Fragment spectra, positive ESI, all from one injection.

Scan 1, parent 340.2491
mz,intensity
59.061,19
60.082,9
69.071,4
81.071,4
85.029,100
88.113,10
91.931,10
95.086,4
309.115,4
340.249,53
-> CAR 12:2, C19H33NO4, [M+H]+; acylcarnitine by its class-specific fragments. Double-bond position and branching are not determined. Elutes at 2.0 min.
Annotated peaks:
  60.082 = C3H10N+
  85.029 = C4H5O2+
  88.113 = C5H14N+
  95.086 = C7H11+
  340.249 = precursor

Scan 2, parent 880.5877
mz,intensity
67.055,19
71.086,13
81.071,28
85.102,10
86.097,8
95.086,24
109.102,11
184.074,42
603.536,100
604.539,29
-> Level 3: PI 36:2 | C45H83O13P | [M+NH4]+. Sum composition; the individual chains are not resolved. Elutes at 12.3 min.
Annotated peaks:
  67.055 = C5H7+
  71.086 = C5H11+
  81.071 = C6H9+
  85.102 = C6H13+
  95.086 = C7H11+
  109.102 = C8H13+
  603.536 = C39H71O4+

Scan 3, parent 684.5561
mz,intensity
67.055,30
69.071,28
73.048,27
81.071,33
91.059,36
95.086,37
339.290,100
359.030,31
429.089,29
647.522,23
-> C43H74NO5+; most likely C43H70O5 as [M+NH4]+. No structure assigned. Likely class: Glycerolipids. Elutes at 13.3 min.
Annotated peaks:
  67.055 = C5H7+
  69.071 = C5H9+
  81.071 = C6H9+
  95.086 = C7H11+
  339.290 = C21H39O3+

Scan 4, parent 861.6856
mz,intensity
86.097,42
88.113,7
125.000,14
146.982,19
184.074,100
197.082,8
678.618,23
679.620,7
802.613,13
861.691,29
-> Composition C49H95N2NaO6P+; not identified further. Another ion of the same compound would help confirm this. Elutes at 14.1 min.
Annotated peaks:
  86.097 = C5H12N+
  88.113 = C5H14N+
  802.613 = C46H86NNaO6P+ (loss of C3H9N)
  861.691 = precursor

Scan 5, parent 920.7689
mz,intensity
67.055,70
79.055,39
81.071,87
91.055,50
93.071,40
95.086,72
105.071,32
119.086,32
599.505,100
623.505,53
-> Composition C59H102NO6+; not identified further. Likely class: Glycerolipids. Elutes at 15.8 min.
Annotated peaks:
  67.055 = C5H7+
  79.055 = C6H7+
  81.071 = C6H9+
  91.055 = C7H7+
  93.071 = C7H9+
  95.086 = C7H11+
  105.071 = C8H9+
  119.086 = C9H11+
  599.505 = C39H67O4+
  623.505 = C41H67O4+

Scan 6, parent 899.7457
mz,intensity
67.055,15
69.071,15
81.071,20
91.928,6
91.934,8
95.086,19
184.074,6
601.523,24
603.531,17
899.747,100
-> Best ion formula, uncertain: C55H104KO6+. Elutes at 17.1 min.
Annotated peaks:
  67.055 = C5H7+
  69.071 = C5H9+
  81.071 = C6H9+
  95.086 = C7H11+
  601.523 = C39H69O4+
  899.747 = precursor

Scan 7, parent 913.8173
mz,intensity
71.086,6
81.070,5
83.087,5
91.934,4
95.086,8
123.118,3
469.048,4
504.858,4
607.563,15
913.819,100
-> Best ion formula, uncertain: C57H110NaO6+. Elutes at 17.6 min.
Annotated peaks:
  71.086 = C5H11+
  81.070 = C6H9+
  83.087 = C6H11+
  95.086 = C7H11+
  123.118 = C9H15+
  607.563 = C37H76NaO4+
  913.819 = precursor

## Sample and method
Organism: Homo sapiens
Mass spectrometer: Q-Exactive
Preparation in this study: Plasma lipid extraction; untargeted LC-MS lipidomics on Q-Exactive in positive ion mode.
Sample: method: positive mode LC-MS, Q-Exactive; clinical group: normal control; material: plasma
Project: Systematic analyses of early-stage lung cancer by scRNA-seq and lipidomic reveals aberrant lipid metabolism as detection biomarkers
